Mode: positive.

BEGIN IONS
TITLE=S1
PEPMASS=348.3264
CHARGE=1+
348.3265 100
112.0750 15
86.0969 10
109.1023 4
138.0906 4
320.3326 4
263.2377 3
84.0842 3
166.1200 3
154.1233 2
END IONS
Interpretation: Ion formula C23H42NO+; adduct and structure open. Class: Piperidines. Estimated probability 1.00. tR 488 s.
Peak assignments: 348.3265: C23H42NO+ precursor | 263.2377: C18H31O+ (loss of C5H11N) | 154.1233: C9H16NO+ (loss of C14H26) | 138.0906: C8H12NO+ | 112.0750: C6H10NO+ | 86.0969: C5H12N+

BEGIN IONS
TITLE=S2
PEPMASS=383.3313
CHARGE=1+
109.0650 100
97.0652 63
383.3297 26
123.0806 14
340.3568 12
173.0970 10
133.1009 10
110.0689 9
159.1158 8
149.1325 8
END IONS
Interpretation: Ion formula C27H43O+; adduct and structure open. Class: Steroids and steroid derivatives. Estimated probability 1.00. tR 513 s.
Possible structures for C27H42O [M+H]+ (probability): CC(C)=CCCC(C)C1CCC2C3CC=C4CC(=O)CCC4(C)C3CCC12C (30%) | CCC(C)C=CC(C)C1CCC2C3CCC4=CC(=O)CCC4(C)C3CCC12C (6%) | not listed (64%)
Peak assignments: 383.3297: C27H43O+ precursor | 173.0970: C12H13O+ | 149.1325: C11H17+ | 133.1009: C10H13+ | 123.0806: C8H11O+ | 109.0650: C7H9O+ | 97.0652: C6H9O+

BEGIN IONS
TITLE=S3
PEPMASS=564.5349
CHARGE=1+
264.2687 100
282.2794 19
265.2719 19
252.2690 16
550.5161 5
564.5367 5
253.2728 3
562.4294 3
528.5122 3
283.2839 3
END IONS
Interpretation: [M+H]+ of Cer 18:1;O2/18:1, C36H69NO3 (rule-based lipid annotation). tR 511 s.
Peak assignments: 564.5367: C36H70NO3+ precursor | 282.2794: C18H36NO+ | 264.2687: C18H34N+ | 252.2690: C17H34N+

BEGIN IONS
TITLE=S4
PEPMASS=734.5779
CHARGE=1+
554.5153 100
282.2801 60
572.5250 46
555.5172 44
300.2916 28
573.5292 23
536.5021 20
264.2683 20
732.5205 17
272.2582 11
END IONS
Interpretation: C40H80NO10+; most likely C40H79NO10 as [M+H]+. No structure assigned. Class: Sphingolipids. Estimated probability 0.96. tR 490 s.
Peak assignments: 572.5250: C34H70NO5+ (loss of C6H10O5) | 554.5153: C34H68NO4+ (loss of C6H12O6) | 282.2801: C18H36NO+ | 272.2582: C16H34NO2+ | 264.2683: C18H34N+

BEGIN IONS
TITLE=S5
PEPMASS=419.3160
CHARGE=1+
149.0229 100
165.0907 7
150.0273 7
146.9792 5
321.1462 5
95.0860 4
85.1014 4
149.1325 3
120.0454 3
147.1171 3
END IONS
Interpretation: C26H43O4+; most likely C26H42O4 as [M+H]+. No structure assigned. Class: Benzene and substituted derivatives. Estimated probability 0.94. tR 503 s.
Possible structures for C26H42O4 [M+H]+ (probability): Diisononyl phthalate, CC(C)CCCCCCOC(=O)c1ccccc1C(=O)OCCCCCCC(C)C (7%) | Maxacalcitol, C=C1C(=CC=C2CCCC3(C)C2CCC3C(C)OCCC(C)(C)O)CC(O)CC1O (6%) | Octyl decyl phthalate, CCCCCCCCCCOC(=O)c1ccccc1C(=O)OCCCCCCCC (4%) | not listed (83%)
Peak assignments: 165.0907: C10H13O2+ | 149.0229: C8H5O3+ | 95.0860: C7H11+ | 85.1014: C6H13+

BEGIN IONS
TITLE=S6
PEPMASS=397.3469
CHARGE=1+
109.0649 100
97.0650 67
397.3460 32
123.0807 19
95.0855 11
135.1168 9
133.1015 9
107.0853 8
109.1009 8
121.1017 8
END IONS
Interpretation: C28H45O+; most likely C28H44O as [M+H]+. No structure assigned. Class: Steroids and steroid derivatives. Estimated probability 0.94. tR 526 s.
Possible structures for C28H44O [M+H]+ (probability): Ergosta-4,24(28)-dien-3-one, C=C(CCC(C)C1CCC2C3CCC4=CC(=O)CCC4(C)C3CCC12C)C(C)C (30%) | CCC(C=CCC1CCC2C3CCC4=CC(=O)CCC4(C)C3CCC12C)C(C)C (4%) | not listed (66%)
Peak assignments: 135.1168: C10H15+ | 133.1015: C10H13+ | 123.0807: C8H11O+ | 121.1017: C9H13+ | 109.1009: C8H13+ | 109.0649: C7H9O+ | 107.0853: C8H11+ | 97.0650: C6H9O+ | 95.0855: C7H11+

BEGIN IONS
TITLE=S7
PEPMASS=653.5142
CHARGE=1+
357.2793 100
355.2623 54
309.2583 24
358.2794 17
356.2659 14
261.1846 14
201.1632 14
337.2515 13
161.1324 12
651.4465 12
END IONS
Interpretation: C42H69O5+; most likely C42H68O5 as [M+H]+. No structure assigned. Class: Steroids and steroid derivatives. Estimated probability 0.94. tR 484 s.
Possible structures for C42H68O5 [M+H]+ (probability): CCCCCC=CCC=CCC=CCCCCC(=O)OC1CCC2(C)C(CCC3C2CC(O)C2(C)C(C(C)CCC(=O)O)CCC32)C1 (in silico) (19%) | not listed (81%)
Peak assignments: 357.2793: C24H37O2+ | 355.2623: C24H35O2+ | 309.2583: C23H33+ | 261.1846: C17H25O2+ | 201.1632: C15H21+ | 161.1324: C12H17+

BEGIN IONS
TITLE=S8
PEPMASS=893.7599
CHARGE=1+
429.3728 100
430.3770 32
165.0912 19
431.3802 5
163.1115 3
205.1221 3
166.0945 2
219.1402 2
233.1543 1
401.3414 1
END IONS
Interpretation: Ion formula C58H101O6+; adduct and structure open. Estimated probability 0.97. tR 528 s.
Peak assignments: 429.3728: C29H49O2+ | 165.0912: C10H13O2+

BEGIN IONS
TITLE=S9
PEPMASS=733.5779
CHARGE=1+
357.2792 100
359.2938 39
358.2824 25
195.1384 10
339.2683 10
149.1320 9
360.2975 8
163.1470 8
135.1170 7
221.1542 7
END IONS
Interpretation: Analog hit: *OC1CCC2(C)C(C1)CC(O)C1C2CCC2(C)C(C(C)CCC(=O)O)CCC12 with * = one 22:6 acyl chain | [M+H]+ | delta +30.0470 | +C2H6. (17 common, 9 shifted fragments) That gives C48H76O5 ([M+H]+). The scaffold is a hypothesis. tR 516 s.
Peak assignments: 359.2938: C24H39O2+ | 357.2792: C24H37O2+ | 339.2683: C24H35O+ | 221.1542: C14H21O2+ | 195.1384: C12H19O2+ | 149.1320: C11H17+

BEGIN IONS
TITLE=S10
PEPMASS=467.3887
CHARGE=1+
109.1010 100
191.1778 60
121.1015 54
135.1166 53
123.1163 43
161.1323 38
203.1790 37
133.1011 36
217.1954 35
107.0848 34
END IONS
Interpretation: Ion formula C32H51O2+; adduct and structure open. Class: Prenol lipids. Estimated probability 1.00. tR 498 s.
Peak assignments: 217.1954: C16H25+ | 203.1790: C15H23+ | 161.1323: C12H17+ | 135.1166: C10H15+ | 133.1011: C10H13+ | 123.1163: C9H15+ | 121.1015: C9H13+ | 109.1010: C8H13+ | 107.0848: C8H11+

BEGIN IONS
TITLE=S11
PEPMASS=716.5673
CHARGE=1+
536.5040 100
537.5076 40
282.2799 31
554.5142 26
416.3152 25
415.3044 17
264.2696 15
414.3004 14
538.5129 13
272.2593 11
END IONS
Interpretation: C40H78NO9+; most likely C40H77NO9 as [M+H]+. No structure assigned. Class: Sphingolipids. Estimated probability 0.95. tR 502 s.
Peak assignments: 554.5142: C34H68NO4+ (loss of C6H10O5) | 536.5040: C34H66NO3+ (loss of C6H12O6) | 415.3044: C23H43O6+ | 282.2799: C18H36NO+ | 272.2593: C16H34NO2+ | 264.2696: C18H34N+

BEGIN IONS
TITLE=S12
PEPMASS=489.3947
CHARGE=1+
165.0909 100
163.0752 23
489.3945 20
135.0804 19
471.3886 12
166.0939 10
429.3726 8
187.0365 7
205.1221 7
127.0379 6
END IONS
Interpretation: Ion formula C31H53O4+; adduct and structure open. Class: Prenol lipids. Estimated probability 0.93. tR 542 s.
Peak assignments: 489.3945: C31H53O4+ precursor | 429.3726: C29H49O2+ (loss of C2H4O2) | 205.1221: C13H17O2+ | 165.0909: C10H13O2+ | 163.0752: C10H11O2+ | 135.0804: C9H11O+

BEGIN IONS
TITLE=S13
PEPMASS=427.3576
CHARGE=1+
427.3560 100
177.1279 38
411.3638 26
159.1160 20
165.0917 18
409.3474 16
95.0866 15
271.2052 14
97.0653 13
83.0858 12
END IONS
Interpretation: Ion formula C29H47O2+; adduct and structure open. Class: Steroids and steroid derivatives. Estimated probability 0.99. tR 478 s.
Possible structures for C29H46O2 [M+H]+ (probability): CC(C)C(=O)CCC(C)C1CCC2C3CC=C4C(C)(CCC(O)C45CC5)C3CCC12C (15%) | 6-Hydroxystigmasta-4,22-dien-3-one, CCC(C=CC(C)C1CCC2C3CC(O)C4=CC(=O)CCC4(C)C3CCC12C)C(C)C (15%) | CCC(C=CC(C)C1CCC2C3CC(=O)C4CC5OC5CC4(C)C3CCC12C)C(C)C (9%) | CCC(C=CC(C)C1CCC2C3C(O)CC4=CC(=O)CCC4(C)C3CCC12C)C(C)C (8%) | CC(C)CCCC(C)C1CCC2C3CC=C4C(C)(CCC(O)C45CC5)C3C(=O)CC12C (4%) | not listed (49%)
Peak assignments: 427.3560: C29H47O2+ precursor | 409.3474: C29H45O+ (loss of H2O) | 271.2052: C19H27O+ (loss of C10H20O) | 177.1279: C12H17O+ | 165.0917: C10H13O2+ | 159.1160: C12H15+ | 97.0653: C6H9O+ | 83.0858: C6H11+

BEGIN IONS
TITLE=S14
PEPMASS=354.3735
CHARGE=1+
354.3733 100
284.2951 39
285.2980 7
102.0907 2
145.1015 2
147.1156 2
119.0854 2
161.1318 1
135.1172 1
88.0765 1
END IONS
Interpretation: C23H48NO+; most likely C23H47NO as [M+H]+. No structure assigned. Class: Fatty Acyls. Estimated probability 0.94. tR 498 s.
Possible structures for C23H47NO [M+H]+ (probability): amylamine-C18:0, CCCCCCCCCCCCCCCCCC(=O)NCCCCC (5%) | CCCCCNC(=O)CCCCCCCCCCCCCCC(C)C (in silico) (4%) | N-(3-methylbutyl)octadecanamide, CCCCCCCCCCCCCCCCCC(=O)NCCC(C)C (4%) | CCCCCCCCCCCCCCCCCC(=O)NCC(C)CC (in silico) (3%) | not listed (84%)
Peak assignments: 354.3733: C23H48NO+ precursor | 284.2951: C18H38NO+ (loss of C5H10) | 102.0907: C5H12NO+

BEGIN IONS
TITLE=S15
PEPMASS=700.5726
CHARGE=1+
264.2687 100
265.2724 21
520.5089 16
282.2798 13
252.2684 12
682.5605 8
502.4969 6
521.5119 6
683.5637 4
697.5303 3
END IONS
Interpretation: Head-group and chain ions give hexosylceramide: HexCer 18:1;O2/16:0, C40H77NO8, [M+H]+. tR 525 s.
Peak assignments: 682.5605: C40H76NO7+ (loss of H2O) | 520.5089: C34H66NO2+ (loss of C6H12O6) | 282.2798: C18H36NO+ | 264.2687: C18H34N+ | 252.2684: C17H34N+

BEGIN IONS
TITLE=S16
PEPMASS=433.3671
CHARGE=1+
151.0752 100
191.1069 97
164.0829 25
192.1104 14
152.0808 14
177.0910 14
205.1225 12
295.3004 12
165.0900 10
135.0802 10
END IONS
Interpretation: Tentative composition C28H49O3+. Class: Prenol lipids. Estimated probability 0.62. tR 480 s.
Possible structures for C28H48O3 [M+H]+ (probability): 13'-Hydroxy-gamma-tocopherol, Cc1c(O)cc2c(c1C)OC(C)(CCCC(C)CCCC(C)CCCC(C)CO)CC2 (10%) | Cc1c(O)cc2c(c1C)OC(C)(CCCC(C)CCCC(C)CCCC(C)C)C(O)C2 (in silico) (3%) | Cc1cc(O)c(C)c2c1OC(C)(CCCC(C)CCCC(C)CCCC(C)CO)CC2 (in silico) (3%) | not listed (84%)
Peak assignments: 295.3004: C20H39O+ (loss of C8H10O2) | 205.1225: C13H17O2+ | 191.1069: C12H15O2+ | 177.0910: C11H13O2+ | 164.0829: C10H12O2+• | 151.0752: C9H11O2+ | 135.0802: C9H11O+

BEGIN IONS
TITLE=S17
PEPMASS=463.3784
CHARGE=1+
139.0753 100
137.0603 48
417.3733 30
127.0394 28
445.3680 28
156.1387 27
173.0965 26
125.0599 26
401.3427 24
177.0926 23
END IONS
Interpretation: C29H51O4+; most likely C29H50O4 as [M+H]+. No structure assigned. Estimated probability 0.92. tR 488 s.
Possible structures for C29H50O4 [M+H]+ (probability): Alpha-Tocospiro A, CC(=O)C1(O)C(C)=C(C)C(=O)C12CCC(C)(CCCC(C)CCCC(C)CCCC(C)C)O2 (30%) | CC(=O)C12OC(C)(CCCC(C)CCCC(C)CCCC(C)C)CCC1(O)C(=O)C(C)=C2C (7%) | CC1=C(C)C(=O)C2(C)OC(C)(CCCC(C)CCCC(C)CCCC(C)C)CCC2(O)C1=O (4%) | CC1=C(C)C(=O)C2(CCC(C)(CCCC(C)CCCC(C)CCCC(C)C)O2)C(C)(O)C1=O (3%) | not listed (56%)
Peak assignments: 445.3680: C29H49O3+ (loss of H2O) | 417.3733: C28H49O2+ (loss of CH2O2) | 401.3427: C27H45O2+ (loss of C2H6O2) | 173.0965: C12H13O+ | 139.0753: C8H11O2+ | 137.0603: C8H9O2+ | 127.0394: C6H7O3+ | 125.0599: C7H9O2+

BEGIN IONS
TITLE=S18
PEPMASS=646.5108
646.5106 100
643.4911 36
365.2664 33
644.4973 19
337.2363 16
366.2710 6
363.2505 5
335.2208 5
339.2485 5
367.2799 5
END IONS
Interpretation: No confident match or formula. tR 531 s.

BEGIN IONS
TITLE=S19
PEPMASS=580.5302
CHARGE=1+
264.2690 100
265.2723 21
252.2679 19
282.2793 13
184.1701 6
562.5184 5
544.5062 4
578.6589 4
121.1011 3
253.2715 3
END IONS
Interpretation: C36H70NO4+; most likely C36H69NO4 as [M+H]+. No structure assigned. Estimated probability 0.96. tR 517 s.
Peak assignments: 562.5184: C36H68NO3+ (loss of H2O) | 282.2793: C18H36NO+ | 264.2690: C18H34N+ | 252.2679: C17H34N+ | 184.1701: C11H22NO+

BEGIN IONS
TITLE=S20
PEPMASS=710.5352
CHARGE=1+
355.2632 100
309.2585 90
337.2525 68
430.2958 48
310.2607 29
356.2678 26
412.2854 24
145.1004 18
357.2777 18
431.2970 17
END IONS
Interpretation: C44H72NO6+; most likely C44H71NO6 as [M+H]+. No structure assigned. Class: Steroids and steroid derivatives. Estimated probability 0.96. tR 518 s.
Possible structures for C44H71NO6 [M+H]+ (probability): CCCCCC=CCC=CCCCCCCCC(=O)OC1CCC2(C)C(CCC3C2CC(=O)C2(C)C(C(C)CCC(=O)NCC(=O)O)CCC32)C1 (in silico) (21%) | not listed (79%)
Peak assignments: 430.2958: C26H40NO4+ | 412.2854: C26H38NO3+ | 355.2632: C24H35O2+ | 337.2525: C24H33O+ | 309.2585: C23H33+ | 145.1004: C11H13+
